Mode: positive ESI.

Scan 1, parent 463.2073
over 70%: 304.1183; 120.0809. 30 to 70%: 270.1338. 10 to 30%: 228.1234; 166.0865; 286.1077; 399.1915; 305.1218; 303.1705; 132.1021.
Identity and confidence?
Ion C23H31N2O8+, likely [M+H]+ of C23H30N2O8; structure open. Class: Carboxylic acids and derivatives. Retention time: 266 s.
Fragment ions: 399.1915 = C22H27N2O5+; 304.1183 = C16H18NO5+; 303.1705 = C17H23N2O3+; 286.1077 = C16H16NO4+; 270.1338 = C13H20NO5+; 228.1234 = C11H18NO4+; 166.0865 = C9H12NO2+; 132.1021 = C6H14NO2+

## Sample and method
Sample origin: Filimonas sp. YR581
MS platform: Q Exactive
Strain: Filimonas sp. YR581
Method: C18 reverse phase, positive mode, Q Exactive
Material: culture supernatant
Medium: R2A
Extract: methanol-water (1:1)
Data set: Populus trees 153 microbial isolates
Tags: Populus tree, Plant-microbiome
